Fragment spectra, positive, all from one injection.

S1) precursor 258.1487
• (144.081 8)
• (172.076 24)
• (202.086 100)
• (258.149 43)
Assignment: Ion C16H20NO2+, likely [M+H]+ of C16H19NO2; structure open. Likely class: Quinolines and derivatives. Elutes at 0.0 min.
Peak assignments: m/z 144.081 C10H10N+ (loss of C6H10O2); m/z 172.076 C11H10NO+ (loss of C5H10O); m/z 202.086 C12H12NO2+ (loss of C4H8); m/z 258.149 precursor

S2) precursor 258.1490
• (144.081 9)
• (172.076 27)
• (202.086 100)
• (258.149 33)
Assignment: Ion C16H20NO2+, likely [M+H]+ of C16H19NO2; structure open. Likely class: Quinolines and derivatives. Elutes at 0.1 min.
Peak assignments: m/z 144.081 C10H10N+ (loss of C6H10O2); m/z 172.076 C11H10NO+ (loss of C5H10O); m/z 202.086 C12H12NO2+ (loss of C4H8); m/z 258.149 precursor
Chance of each structure for C16H19NO2 [M+H]+: 4-methoxy-1-methyl-3-(3-methylbut-2-enyl)quinolin-2-one, COc1c(CC=C(C)C)c(=O)n(C)c2ccccc12 (31%); other (69%)

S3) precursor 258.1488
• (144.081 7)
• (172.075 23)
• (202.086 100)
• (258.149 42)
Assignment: Ion C16H20NO2+, likely [M+H]+ of C16H19NO2; structure open. Likely class: Quinolines and derivatives. Elutes at 0.1 min.
Peak assignments: m/z 144.081 C10H10N+ (loss of C6H10O2); m/z 172.075 C11H10NO+ (loss of C5H10O); m/z 202.086 C12H12NO2+ (loss of C4H8); m/z 258.149 precursor

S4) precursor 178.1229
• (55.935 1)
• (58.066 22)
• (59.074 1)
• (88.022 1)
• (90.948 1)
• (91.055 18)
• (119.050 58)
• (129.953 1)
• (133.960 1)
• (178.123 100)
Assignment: Composition C11H16NO+; not identified further. Likely class: Benzene and substituted derivatives. Elutes at 0.1 min.
Peak assignments: m/z 58.066 C3H8N+ (loss of C8H8O); m/z 91.055 C7H7+ (loss of C4H9NO); m/z 119.050 C8H7O+ (loss of C3H9N); m/z 178.123 precursor
Chance of each structure for C11H16NO [M]+: (3-formylphenyl)methyl-trimethylazanium, C[N+](C)(C)Cc1cccc(C=O)c1 (34%); (2-formylphenyl)methyl-trimethylazanium, C[N+](C)(C)Cc1ccccc1C=O (27%); trimethyl(phenacyl)azanium, C[N+](C)(C)CC(=O)c1ccccc1 (16%); (4-formylphenyl)methyl-trimethylazanium, C[N+](C)(C)Cc1ccc(C=O)cc1 (4%); other (19%)

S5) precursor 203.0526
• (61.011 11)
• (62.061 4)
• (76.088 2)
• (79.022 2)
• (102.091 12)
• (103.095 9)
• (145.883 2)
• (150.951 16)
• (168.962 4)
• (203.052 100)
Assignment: No confident match or formula. Elutes at 0.2 min.

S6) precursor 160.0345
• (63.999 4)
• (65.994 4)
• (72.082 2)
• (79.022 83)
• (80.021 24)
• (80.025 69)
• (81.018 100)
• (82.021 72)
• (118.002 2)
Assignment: No confident match or formula. Elutes at 0.5 min.

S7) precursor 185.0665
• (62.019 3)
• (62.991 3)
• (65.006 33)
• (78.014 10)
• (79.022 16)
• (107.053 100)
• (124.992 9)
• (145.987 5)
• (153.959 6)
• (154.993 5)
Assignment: No confident match or formula. Elutes at 0.6 min.

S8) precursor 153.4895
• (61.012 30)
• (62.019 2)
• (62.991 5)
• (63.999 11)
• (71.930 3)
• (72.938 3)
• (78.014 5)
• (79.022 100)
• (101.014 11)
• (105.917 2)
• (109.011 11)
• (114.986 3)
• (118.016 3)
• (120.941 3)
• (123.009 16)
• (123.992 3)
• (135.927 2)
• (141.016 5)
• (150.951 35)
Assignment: Unknown. Elutes at 0.6 min.

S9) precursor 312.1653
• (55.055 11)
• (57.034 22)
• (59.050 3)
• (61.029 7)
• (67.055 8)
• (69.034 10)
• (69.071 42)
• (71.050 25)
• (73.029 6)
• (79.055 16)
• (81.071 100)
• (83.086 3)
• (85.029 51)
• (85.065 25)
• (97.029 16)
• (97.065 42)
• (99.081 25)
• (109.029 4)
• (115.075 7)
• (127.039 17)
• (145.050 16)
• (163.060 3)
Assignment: Ion C12H26NO8+, likely [M+NH4]+ of C12H22O8; structure open. Elutes at 0.8 min.
Peak assignments: m/z 55.055 C4H7+; m/z 57.034 C3H5O+; m/z 61.029 C2H5O2+; m/z 67.055 C5H7+; m/z 69.034 C4H5O+; m/z 69.071 C5H9+; m/z 71.050 C4H7O+; m/z 73.029 C3H5O2+; m/z 79.055 C6H7+; m/z 81.071 C6H9+; m/z 85.029 C4H5O2+; m/z 85.065 C5H9O+; m/z 97.029 C5H5O2+; m/z 97.065 C6H9O+; m/z 99.081 C6H11O+; m/z 115.075 C6H11O2+ (loss of C6H15NO6); m/z 127.039 C6H7O3+ (loss of C6H19NO5); m/z 145.050 C6H9O4+ (loss of C6H17NO4)

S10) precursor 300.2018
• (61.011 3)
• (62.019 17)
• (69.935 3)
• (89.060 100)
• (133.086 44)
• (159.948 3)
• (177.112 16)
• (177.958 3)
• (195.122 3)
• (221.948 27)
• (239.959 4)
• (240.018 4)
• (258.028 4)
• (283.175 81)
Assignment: C12H26O7, seen as [M+NH4]+; assigned to Hexaethylene glycol, OCCOCCOCCOCCOCCOCCO. Likely class: Organooxygen compounds. Elutes at 0.9 min.
Peak assignments: m/z 89.060 C4H9O2+ (*CCOCCO); m/z 133.086 C6H13O3+ (*CCOCCOCCO); m/z 283.175 C12H27O7+ (loss of NH3)
Chance of each structure for C12H26O7 [M+NH4]+: Hexaethylene glycol, OCCOCCOCCOCCOCCOCCO (91%); other (9%)

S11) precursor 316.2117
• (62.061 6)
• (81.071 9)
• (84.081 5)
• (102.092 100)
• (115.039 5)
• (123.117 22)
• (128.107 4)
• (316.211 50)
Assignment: Ion C16H30NO5+, likely [M+H]+ of C16H29NO5; structure open. Likely class: Fatty Acyls. Elutes at 1.0 min.
Peak assignments: m/z 62.061 C2H8NO+; m/z 81.071 C6H9+; m/z 84.081 C5H10N+; m/z 102.092 C5H12NO+; m/z 115.039 C5H7O3+; m/z 123.117 C9H15+ (loss of C7H15NO5); m/z 128.107 C7H14NO+ (loss of C9H16O4); m/z 316.211 precursor
Chance of each structure for C16H29NO5 [M+H]+: COC(=O)CCC(=O)OCCN1C(C)(C)CC(O)CC1(C)C (11%); CC1(C)CC(OC(=O)CCCC(=O)O)CC(C)(C)N1CCO (in silico) (3%); COC(=O)CCC(=O)OC1CC(C)(C)N(CCO)C(C)(C)C1 (in silico) (3%); other (83%)

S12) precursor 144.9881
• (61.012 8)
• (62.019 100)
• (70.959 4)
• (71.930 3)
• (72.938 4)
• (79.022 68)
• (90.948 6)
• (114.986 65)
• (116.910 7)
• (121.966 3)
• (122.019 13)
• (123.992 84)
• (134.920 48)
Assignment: Not annotated. Elutes at 1.0 min.

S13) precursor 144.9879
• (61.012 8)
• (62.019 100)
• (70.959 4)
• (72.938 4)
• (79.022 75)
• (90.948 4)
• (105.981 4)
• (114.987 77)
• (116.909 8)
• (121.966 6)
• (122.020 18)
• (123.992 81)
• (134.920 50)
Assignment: Not annotated. Elutes at 1.1 min.

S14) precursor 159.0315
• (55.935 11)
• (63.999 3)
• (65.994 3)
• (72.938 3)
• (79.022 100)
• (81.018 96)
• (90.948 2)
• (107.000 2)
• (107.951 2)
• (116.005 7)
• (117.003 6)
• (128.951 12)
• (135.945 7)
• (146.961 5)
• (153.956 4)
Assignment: Unassigned. Elutes at 1.1 min.

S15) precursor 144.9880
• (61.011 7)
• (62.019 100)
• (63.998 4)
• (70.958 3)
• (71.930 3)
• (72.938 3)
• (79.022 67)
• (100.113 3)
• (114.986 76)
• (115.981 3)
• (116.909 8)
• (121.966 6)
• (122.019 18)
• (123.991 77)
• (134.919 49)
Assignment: No annotation. Elutes at 1.1 min.

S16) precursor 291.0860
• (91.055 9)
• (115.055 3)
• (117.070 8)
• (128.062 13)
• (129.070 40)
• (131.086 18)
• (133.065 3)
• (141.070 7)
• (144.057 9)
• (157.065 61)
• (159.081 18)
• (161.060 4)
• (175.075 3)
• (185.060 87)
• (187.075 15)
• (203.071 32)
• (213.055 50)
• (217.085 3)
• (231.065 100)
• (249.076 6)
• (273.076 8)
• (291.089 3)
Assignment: [M+H]+, C15H14O6, CC=C1C(=O)OC23C=CC4C(C(=O)OC)=COC(OC12)C43, Plumericin [level 2]. (Prenol lipids). Elutes at 1.3 min.
Peak assignments: m/z 91.055 C7H7+; m/z 115.055 C9H7+ (loss of C6H8O6); m/z 117.070 C9H9+ (loss of C6H6O6); m/z 128.062 C10H8+•; m/z 129.070 C10H9+ (loss of C5H6O6); m/z 131.086 C10H11+ (loss of C5H4O6); m/z 133.065 C9H9O+ (loss of C6H6O5); m/z 141.070 C11H9+ (loss of C4H6O6); m/z 157.065 C11H9O+ (loss of C4H6O5); m/z 159.081 C11H11O+ (loss of C4H4O5); m/z 161.060 C10H9O2+ (loss of C5H6O4); m/z 175.075 C11H11O2+ (loss of C4H4O4); m/z 185.060 C12H9O2+ (loss of C3H6O4); m/z 187.075 C12H11O2+ (loss of C3H4O4); m/z 203.071 C12H11O3+ (loss of C3H4O3); m/z 213.055 C13H9O3+ (loss of C2H6O3); m/z 217.085 C13H13O3+ (loss of C2H2O3); m/z 231.065 C13H11O4+ (*C1=COC2OC3C(=CC)C(=O)OC34C=CC1C24); m/z 249.076 C13H13O5+ (loss of C2H2O); m/z 273.076 C15H13O5+ (loss of H2O); m/z 291.089 precursor

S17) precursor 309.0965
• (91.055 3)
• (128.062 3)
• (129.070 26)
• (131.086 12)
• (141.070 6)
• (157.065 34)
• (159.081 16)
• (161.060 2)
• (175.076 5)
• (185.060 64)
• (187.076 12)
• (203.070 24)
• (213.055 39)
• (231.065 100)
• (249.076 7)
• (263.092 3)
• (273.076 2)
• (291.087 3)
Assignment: Composition C15H17O7+; not identified further. Elutes at 1.3 min.
Peak assignments: m/z 129.070 C10H9+ (loss of C5H8O7); m/z 131.086 C10H11+ (loss of C5H6O7); m/z 141.070 C11H9+ (loss of C4H8O7); m/z 157.065 C11H9O+ (loss of C4H8O6); m/z 159.081 C11H11O+ (loss of C4H6O6); m/z 175.076 C11H11O2+ (loss of C4H6O5); m/z 185.060 C12H9O2+ (loss of C3H8O5); m/z 187.076 C12H11O2+ (loss of C3H6O5); m/z 203.070 C12H11O3+ (loss of C3H6O4); m/z 213.055 C13H9O3+ (loss of C2H8O4); m/z 231.065 C13H11O4+ (loss of C2H6O3); m/z 249.076 C13H13O5+ (loss of C2H4O2)

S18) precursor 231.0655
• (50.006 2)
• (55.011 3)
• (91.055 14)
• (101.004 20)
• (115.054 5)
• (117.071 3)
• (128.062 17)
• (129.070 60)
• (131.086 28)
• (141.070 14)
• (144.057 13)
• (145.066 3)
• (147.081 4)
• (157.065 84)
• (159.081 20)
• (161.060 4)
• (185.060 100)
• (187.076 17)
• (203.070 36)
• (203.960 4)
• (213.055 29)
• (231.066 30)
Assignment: Composition C13H11O4+; not identified further. Elutes at 1.3 min.
Peak assignments: m/z 91.055 C7H7+ (loss of C6H4O4); m/z 115.054 C9H7+ (loss of C4H4O4); m/z 128.062 C10H8+•; m/z 129.070 C10H9+ (loss of C3H2O4); m/z 131.086 C10H11+ (loss of C3O4); m/z 141.070 C11H9+ (loss of C2H2O4); m/z 144.057 C10H8O+•; m/z 157.065 C11H9O+ (loss of C2H2O3); m/z 159.081 C11H11O+ (loss of C2O3); m/z 161.060 C10H9O2+ (loss of C3H2O2); m/z 185.060 C12H9O2+ (loss of CH2O2); m/z 187.076 C12H11O2+ (loss of CO2); m/z 203.070 C12H11O3+ (loss of CO); m/z 213.055 C13H9O3+ (loss of H2O); m/z 231.066 precursor

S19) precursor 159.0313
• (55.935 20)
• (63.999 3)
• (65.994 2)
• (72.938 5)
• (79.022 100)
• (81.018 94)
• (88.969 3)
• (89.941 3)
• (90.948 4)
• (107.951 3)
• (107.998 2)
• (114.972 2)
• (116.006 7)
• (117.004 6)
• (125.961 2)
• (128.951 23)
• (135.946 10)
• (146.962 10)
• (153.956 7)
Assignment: Not annotated. Elutes at 1.3 min.

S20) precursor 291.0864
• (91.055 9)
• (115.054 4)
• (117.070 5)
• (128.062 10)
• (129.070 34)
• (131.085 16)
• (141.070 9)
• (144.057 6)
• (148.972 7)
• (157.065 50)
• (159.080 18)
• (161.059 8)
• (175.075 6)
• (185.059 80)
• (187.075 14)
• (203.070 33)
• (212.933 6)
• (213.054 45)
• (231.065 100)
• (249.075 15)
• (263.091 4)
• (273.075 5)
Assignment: [M+H]+, C15H14O6, CC=C1C(=O)OC23C=CC4C(C(=O)OC)=COC(OC12)C43, Plumericin [level 2]. Elutes at 1.3 min.
Peak assignments: m/z 91.055 C7H7+; m/z 115.054 C9H7+ (loss of C6H8O6); m/z 117.070 C9H9+ (loss of C6H6O6); m/z 128.062 C10H8+•; m/z 129.070 C10H9+ (loss of C5H6O6); m/z 131.085 C10H11+ (loss of C5H4O6); m/z 141.070 C11H9+ (loss of C4H6O6); m/z 157.065 C11H9O+ (loss of C4H6O5); m/z 159.080 C11H11O+ (loss of C4H4O5); m/z 161.059 C10H9O2+ (loss of C5H6O4); m/z 175.075 C11H11O2+ (loss of C4H4O4); m/z 185.059 C12H9O2+ (loss of C3H6O4); m/z 187.075 C12H11O2+ (loss of C3H4O4); m/z 203.070 C12H11O3+ (loss of C3H4O3); m/z 213.054 C13H9O3+ (loss of C2H6O3); m/z 231.065 C13H11O4+ (*C1=COC2OC3C(=CC)C(=O)OC34C=CC1C24); m/z 249.075 C13H13O5+ (loss of C2H2O); m/z 263.091 C14H15O5+ (loss of CO); m/z 273.075 C15H13O5+ (loss of H2O)

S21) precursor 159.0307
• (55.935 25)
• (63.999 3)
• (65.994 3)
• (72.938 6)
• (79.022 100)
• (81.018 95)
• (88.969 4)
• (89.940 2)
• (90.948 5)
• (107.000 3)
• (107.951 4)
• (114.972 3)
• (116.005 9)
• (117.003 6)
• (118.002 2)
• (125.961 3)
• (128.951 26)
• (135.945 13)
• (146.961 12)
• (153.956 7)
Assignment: No annotation. Elutes at 1.3 min.

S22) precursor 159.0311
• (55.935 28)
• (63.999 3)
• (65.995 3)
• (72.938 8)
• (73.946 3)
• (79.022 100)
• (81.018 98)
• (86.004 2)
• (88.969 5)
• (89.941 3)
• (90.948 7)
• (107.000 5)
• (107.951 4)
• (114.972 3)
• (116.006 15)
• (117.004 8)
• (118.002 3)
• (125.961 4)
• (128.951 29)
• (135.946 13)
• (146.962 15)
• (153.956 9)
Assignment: No annotation. Elutes at 1.4 min.

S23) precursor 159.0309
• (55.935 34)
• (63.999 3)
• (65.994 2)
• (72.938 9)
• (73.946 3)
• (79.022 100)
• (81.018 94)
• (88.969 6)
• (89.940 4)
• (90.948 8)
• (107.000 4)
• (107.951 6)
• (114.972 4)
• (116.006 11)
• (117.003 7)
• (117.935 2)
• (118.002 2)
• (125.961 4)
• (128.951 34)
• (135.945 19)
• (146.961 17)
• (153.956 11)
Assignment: Not annotated. Elutes at 1.5 min.

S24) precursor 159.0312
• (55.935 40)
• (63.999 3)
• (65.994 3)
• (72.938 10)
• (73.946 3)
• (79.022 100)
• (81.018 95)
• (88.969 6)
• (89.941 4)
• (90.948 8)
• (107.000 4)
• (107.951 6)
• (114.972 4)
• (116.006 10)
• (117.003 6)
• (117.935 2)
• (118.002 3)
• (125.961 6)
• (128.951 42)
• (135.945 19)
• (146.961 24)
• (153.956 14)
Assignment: Not annotated. Elutes at 1.5 min.

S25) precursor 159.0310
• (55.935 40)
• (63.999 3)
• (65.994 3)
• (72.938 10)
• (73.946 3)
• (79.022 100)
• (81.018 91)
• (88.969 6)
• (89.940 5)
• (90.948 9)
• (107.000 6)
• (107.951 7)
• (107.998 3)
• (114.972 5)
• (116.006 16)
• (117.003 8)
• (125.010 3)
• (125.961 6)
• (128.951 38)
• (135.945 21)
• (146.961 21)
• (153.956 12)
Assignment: Unassigned. Elutes at 1.6 min.

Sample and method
Organism or sample type: Plumeria rubra
MS platform: Q Exactive
Study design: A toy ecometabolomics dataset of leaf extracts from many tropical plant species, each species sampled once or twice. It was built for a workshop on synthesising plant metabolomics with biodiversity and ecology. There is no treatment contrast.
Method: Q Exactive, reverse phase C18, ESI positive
Material: leaves
Extract: ethyl acetate (100%)
Project: sdiv ecometabolomics toydataset
